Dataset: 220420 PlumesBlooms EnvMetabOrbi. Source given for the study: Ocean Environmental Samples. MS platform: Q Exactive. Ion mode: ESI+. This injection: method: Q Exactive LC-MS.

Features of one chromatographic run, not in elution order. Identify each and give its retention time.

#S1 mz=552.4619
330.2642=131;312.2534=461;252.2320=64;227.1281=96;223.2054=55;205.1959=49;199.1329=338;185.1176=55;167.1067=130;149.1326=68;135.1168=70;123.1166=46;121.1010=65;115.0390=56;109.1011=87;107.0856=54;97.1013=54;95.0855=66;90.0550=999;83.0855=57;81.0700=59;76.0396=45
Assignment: Composition C33H62NO5+; not identified further. Class: Carboxylic acids and derivatives. Retention 11.0 min.

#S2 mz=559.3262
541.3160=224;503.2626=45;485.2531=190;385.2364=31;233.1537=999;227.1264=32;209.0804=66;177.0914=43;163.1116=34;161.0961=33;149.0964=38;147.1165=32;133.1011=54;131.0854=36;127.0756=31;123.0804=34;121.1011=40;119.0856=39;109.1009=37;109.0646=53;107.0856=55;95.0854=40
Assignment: Composition C32H47O8+; not identified further. Retention 10.4 min.

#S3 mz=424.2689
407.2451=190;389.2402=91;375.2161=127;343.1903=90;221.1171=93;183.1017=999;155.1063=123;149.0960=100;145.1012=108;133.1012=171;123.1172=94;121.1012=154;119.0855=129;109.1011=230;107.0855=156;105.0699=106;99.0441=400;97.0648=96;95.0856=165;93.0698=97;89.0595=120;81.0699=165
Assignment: Likely formula C23H34O6 ([M+NH4]+, ion C23H38NO6+). Retention 10.5 min.

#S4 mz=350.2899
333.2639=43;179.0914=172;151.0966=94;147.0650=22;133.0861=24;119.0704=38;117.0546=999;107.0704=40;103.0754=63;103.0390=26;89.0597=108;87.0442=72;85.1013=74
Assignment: Likely formula C18H36O5 ([M+NH4]+, ion C18H40NO5+). Class: Carboxylic acids and derivatives. Retention 10.8 min.
Ranked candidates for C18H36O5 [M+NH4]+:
0.08 CCCCCCCCCCCOCCOCCOCC(=O)OC (in silico)
0.04 CCCCCCCCCCCOCCOCCOCCOC=O (in silico)
0.88 something else

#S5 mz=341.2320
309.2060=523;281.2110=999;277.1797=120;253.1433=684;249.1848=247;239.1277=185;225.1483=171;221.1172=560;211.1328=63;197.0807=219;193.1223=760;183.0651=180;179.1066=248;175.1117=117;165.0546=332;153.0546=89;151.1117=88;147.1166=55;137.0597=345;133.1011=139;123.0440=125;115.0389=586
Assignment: Likely formula C19H32O5 ([M+H]+, ion C19H33O5+). Retention 10.5 min.

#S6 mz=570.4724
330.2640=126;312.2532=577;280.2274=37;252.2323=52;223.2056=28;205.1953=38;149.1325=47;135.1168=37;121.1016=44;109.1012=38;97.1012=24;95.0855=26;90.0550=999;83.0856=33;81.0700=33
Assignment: Composition C33H64NO6+; not identified further. Retention 12.6 min.

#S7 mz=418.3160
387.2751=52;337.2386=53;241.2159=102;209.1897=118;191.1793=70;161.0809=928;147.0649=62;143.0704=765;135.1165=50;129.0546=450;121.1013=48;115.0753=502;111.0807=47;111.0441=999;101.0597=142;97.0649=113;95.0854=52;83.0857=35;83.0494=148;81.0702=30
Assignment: Likely formula C22H40O6 ([M+NH4]+, ion C22H44NO6+). Class: Fatty Acyls. Retention 10.9 min.

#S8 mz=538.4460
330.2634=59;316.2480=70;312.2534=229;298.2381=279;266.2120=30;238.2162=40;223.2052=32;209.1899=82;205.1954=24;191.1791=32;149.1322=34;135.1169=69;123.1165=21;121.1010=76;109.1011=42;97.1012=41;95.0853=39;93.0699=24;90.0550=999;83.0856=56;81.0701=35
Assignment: Composition C32H60NO5+; not identified further. Class: Carboxylic acids and derivatives. Retention 12.9 min.

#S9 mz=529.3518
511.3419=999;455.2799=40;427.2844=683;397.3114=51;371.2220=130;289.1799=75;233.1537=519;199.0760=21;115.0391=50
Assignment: Composition C32H49O6+; not identified further. Retention 10.9 min.

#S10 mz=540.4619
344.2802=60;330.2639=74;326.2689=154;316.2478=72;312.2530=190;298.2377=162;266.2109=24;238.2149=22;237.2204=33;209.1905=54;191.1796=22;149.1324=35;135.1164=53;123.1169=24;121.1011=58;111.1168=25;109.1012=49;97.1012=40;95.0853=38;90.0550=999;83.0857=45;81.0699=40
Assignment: Likely formula C32H61NO5 ([M+H]+, ion C32H62NO5+). Class: Carboxylic acids and derivatives. Retention 11.3 min.

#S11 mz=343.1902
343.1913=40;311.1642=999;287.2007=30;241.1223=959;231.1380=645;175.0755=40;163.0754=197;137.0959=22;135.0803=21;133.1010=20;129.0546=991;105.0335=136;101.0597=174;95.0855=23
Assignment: Composition C21H27O4+; not identified further. Retention 10.4 min.

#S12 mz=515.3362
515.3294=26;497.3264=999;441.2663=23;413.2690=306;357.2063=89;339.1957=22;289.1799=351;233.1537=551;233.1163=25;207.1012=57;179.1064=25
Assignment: Composition C31H47O6+; not identified further. Retention 10.6 min.

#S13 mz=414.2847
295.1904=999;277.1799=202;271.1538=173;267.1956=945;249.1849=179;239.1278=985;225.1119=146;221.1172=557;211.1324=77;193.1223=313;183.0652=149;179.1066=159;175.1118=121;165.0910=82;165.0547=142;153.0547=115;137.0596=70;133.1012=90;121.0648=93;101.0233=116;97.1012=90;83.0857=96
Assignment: Likely formula C22H36O6 ([M+NH4]+, ion C22H40NO6+). Retention 10.5 min.

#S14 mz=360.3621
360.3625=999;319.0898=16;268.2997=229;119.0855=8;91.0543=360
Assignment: [M]+ of C25H46N: Cetalkonium, CCCCCCCCCCCCCCCC[N+](C)(C)Cc1ccccc1, or an isomer much like it. Class: Benzene and substituted derivatives. Retention 13.0 min.
Ranked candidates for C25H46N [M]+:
0.95 Cetalkonium, CCCCCCCCCCCCCCCC[N+](C)(C)Cc1ccccc1
0.05 something else

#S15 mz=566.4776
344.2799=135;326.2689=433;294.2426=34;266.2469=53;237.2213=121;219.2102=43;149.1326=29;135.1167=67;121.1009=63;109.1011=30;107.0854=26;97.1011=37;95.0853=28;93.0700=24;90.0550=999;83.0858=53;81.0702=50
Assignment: Composition C34H64NO5+; not identified further. Class: Carboxylic acids and derivatives. Retention 11.8 min.

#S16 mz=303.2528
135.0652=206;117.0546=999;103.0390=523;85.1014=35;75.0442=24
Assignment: Likely formula C17H34O4 ([M+H]+, ion C17H35O4+). Retention 11.0 min.

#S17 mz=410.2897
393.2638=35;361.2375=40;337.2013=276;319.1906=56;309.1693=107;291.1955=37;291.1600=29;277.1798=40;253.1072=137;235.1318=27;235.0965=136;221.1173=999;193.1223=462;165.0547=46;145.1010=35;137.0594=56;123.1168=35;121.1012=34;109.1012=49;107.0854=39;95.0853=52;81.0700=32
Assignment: Ion formula probably C23H40NO5+. Retention 10.7 min.

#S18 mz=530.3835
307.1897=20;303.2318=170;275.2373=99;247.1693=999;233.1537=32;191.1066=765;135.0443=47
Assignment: Composition C32H52NO5+; not identified further. Retention 11.0 min.

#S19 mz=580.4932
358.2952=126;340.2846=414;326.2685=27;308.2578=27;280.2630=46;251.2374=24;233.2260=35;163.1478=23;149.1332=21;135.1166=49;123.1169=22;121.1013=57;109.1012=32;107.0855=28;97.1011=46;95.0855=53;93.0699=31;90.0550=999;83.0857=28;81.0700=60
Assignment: Composition C35H66NO5+; not identified further. Class: Carboxylic acids and derivatives. Retention 12.3 min.

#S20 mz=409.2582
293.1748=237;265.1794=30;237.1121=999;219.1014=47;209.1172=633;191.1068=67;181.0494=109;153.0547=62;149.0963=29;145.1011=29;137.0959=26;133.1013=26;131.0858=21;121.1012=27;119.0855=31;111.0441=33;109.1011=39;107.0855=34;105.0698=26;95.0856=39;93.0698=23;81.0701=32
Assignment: Ion formula probably C23H37O6+. Retention 10.5 min.

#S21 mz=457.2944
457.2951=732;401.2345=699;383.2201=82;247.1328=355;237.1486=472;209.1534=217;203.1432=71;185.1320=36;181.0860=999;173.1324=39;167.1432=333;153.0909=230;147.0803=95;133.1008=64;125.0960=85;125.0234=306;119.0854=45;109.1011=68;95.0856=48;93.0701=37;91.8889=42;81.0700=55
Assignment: Composition C28H41O5+; not identified further. Retention 10.7 min.
